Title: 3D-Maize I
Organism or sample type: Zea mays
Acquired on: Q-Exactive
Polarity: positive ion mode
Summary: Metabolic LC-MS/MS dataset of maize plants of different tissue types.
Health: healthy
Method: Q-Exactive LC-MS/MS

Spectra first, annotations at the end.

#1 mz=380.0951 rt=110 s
380.095  100 <precursor> | 218.042  18 <C9H9NNaO4+> | 177.055  11 <C10H9O3+> | 163.039  7 <C9H7O3+> | 185.045  5 <C8H9O5+> | 145.030  5 | 147.044  3 <C9H7O2+> | 219.049  2 <C6H12NaO7+> | 200.035  2 <C11H6NO3+> | 117.035  1
#2 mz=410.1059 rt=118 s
410.106  100 <precursor> | 248.053  36 <C10H11NNaO5+> | 185.042  9 <C6H10NaO5+> | 203.053  9 <C6H12NaO6+> | 249.056  5 | 266.987  2 | 229.120  2 <C13H18NaO2+> | 230.046  2 | 248.029  2 | 249.113  1
#3 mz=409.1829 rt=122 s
409.183  100 <precursor> | 248.053  17 <C9H12O8+•> | 203.052  15 <C6H12NaO6+> | 229.120  12 <C13H18NaO2+> | 185.045  4 <C8H9O5+> | 85.030  4 | 249.060  2 <C7H14NaO8+> | 201.040  2 <C8H9O6+> | 249.114  2 <C14H17O4+> | 230.127  2
#4 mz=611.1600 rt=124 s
299.055  100 <C16H11O6+> | 329.065  81 <C17H13O7+> | 353.065  56 <C19H13O7+> | 413.087  38 <C21H17O9+> | 395.076  36 | 383.076  33 <C20H15O8+> | 431.097  31 <C21H19O10+> | 300.059  22 | 330.069  17 | 354.069  14
#5 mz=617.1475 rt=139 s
617.147  100 <precursor> | 471.090  65 <C21H20NaO11+> | 453.079  62 <C21H18NaO10+> | 472.093  17 | 454.082  16 | 381.058  11 <C18H14NaO8+> | 351.047  9 | 435.068  9 | 321.037  8 <C16H10NaO6+> | 455.091  7
#6 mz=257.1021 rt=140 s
111.081  100 <C7H11O+> | 211.097  46 <C11H15O4+ loss of CH2O2> | 195.105  32 | 239.092  29 <C12H15O5+ loss of H2O> | 91.039  25 <C3H7O3+> | 257.100  23 <precursor> | 81.071  21 <C6H9+> | 137.060  16 <C8H9O2+> | 93.071  14 | 165.092  13 <C10H13O2+ loss of C2H4O4>
#7 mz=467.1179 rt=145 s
137.023  100 <C7H5O3+> | 279.050  48 <C13H11O7+> | 179.034  26 <C9H7O4+> | 153.018  20 <C7H5O4+> | 219.029  15 <C11H7O5+> | 261.039  13 <C13H9O6+> | 253.075  12 | 413.087  12 <C21H17O9+ loss of 3 H2O> | 177.021  10 | 280.058  10
#8 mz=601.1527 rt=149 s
601.153  100 <precursor> | 455.094  43 <C21H20NaO10+> | 437.084  41 <C21H18NaO9+> | 439.100  21 <C21H20NaO9+> | 456.098  13 | 421.088  10 | 438.086  10 | 335.059  7 <C10H16NaO11+> | 440.111  6 <C23H20O9+•> | 305.047  6 <C9H14NaO10+>
#9 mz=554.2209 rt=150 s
233.081  100 <C13H13O4+> | 189.091  21 <C12H13O2+> | 234.084  16 | 251.091  15 <C13H15O5+> | 215.070  8 <C13H11O3+> | 187.075  7 <C12H11O2+> | 174.070  7 | 85.030  5 | 233.060  5 <C16H9O2+> | 157.067  5
#10 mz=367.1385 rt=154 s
207.065  100 <C11H11O4+> | 175.039  59 <C10H7O3+> | 125.098  45 | 97.102  41 <C7H13+> | 177.055  38 <C10H9O3+> | 349.129  31 <C18H21O7+ loss of H2O> | 351.143  28 | 147.044  25 <C9H7O2+> | 331.123  18 | 107.087  17
#11 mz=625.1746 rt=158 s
317.065  100 <C16H13O7+> | 318.069  20 | 341.065  18 | 313.070  18 <C17H13O6+> | 359.076  17 <C18H15O8+> | 85.029  15 <C4H5O2+> | 403.065  13 <C19H15O10+> | 329.065  9 <C17H13O7+> | 299.055  8 <C16H11O6+> | 395.077  7
#12 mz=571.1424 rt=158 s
553.132  100 <C26H26NaO12+ loss of H2O> | 554.136  52 | 571.142  47 <precursor> | 535.120  39 | 493.117  9 | 536.135  8 | 497.111  8 <C25H21O11+ loss of CH7NaO2> | 467.101  7 | 517.116  6 | 481.108  6

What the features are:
1 (380.0951): Likely formula C15H19NO9 ([M+Na]+, ion C15H19NNaO9+).
Chance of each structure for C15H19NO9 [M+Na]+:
HMBOA + O-Hex, COc1ccc2c(c1)OC(OC1OC(CO)C(O)C(O)C1O)C(=O)N2: 0.10
cyclo-dopa 5-O-glucoside, O=C(O)C1Cc2cc(OC3OC(CO)C(O)C(O)C3O)c(O)cc2N1: 0.04
O=C(C=Cc1ccc(O)c(O)c1)NOC1OC(CO)C(O)C(O)C1O (in silico): 0.03
something else: 0.83
2 (410.1059): Composition C16H21NNaO10+; not identified further. May be an in-source fragment.
3 (409.1829): Likely formula C19H30O8 ([M+Na]+, ion C19H30NaO8+).
4 (611.1600): Composition C27H31O16+; not identified further. Class: Flavonoids.
5 (617.1475): [M+Na]+ of C27H30O15: 2''-O-rhamnosylisoorietin, CC1OC(OC2C(c3c(O)cc4oc(-c5ccc(O)c(O)c5)cc(=O)c4c3O)OC(CO)C(O)C2O)C(O)C(O)C1O, or an isomer much like it.
6 (257.1021): Composition C12H17O6+; not identified further. Confidence 0.96.
7 (467.1179): Likely formula C21H22O12 ([M+H]+, ion C21H23O12+).
8 (601.1527): [M+Na]+ of C27H30O14: Vitexin-2''-O-rhamnoside, CC1OC(OC2C(c3c(O)cc(O)c4c(=O)cc(-c5ccc(O)cc5)oc34)OC(CO)C(O)C2O)C(O)C(O)C1O, or an isomer much like it. Class: Flavonoids. Confidence 0.98.
Chance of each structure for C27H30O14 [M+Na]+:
Vitexin-2''-O-rhamnoside, CC1OC(OC2C(c3c(O)cc(O)c4c(=O)cc(-c5ccc(O)cc5)oc34)OC(CO)C(O)C2O)C(O)C(O)C1O: 0.33
isovitexin 2''-O-rhamnoside, CC1OC(OC2C(c3c(O)cc4oc(-c5ccc(O)cc5)cc(=O)c4c3O)OC(CO)C(O)C2O)C(O)C(O)C1O: 0.07
CC1OC(OC2C(O)C(CO)OC(c3c(O)cc4oc(-c5ccc(O)cc5)cc(=O)c4c3O)C2O)C(O)C(O)C1O: 0.03
something else: 0.57
9 (554.2209): Likely formula C26H32O12 ([M+NH4]+, ion C26H36NO12+). Class: Lignan glycosides. Confidence 0.98.
10 (367.1385): Composition C18H23O8+; not identified further. Confidence 0.95.
11 (625.1746): Composition C28H33O16+; not identified further. Confidence 1.00.
12 (571.1424): Likely formula C26H28O13 ([M+Na]+, ion C26H28NaO13+). This ion alone may not settle the call. Confidence 0.93.
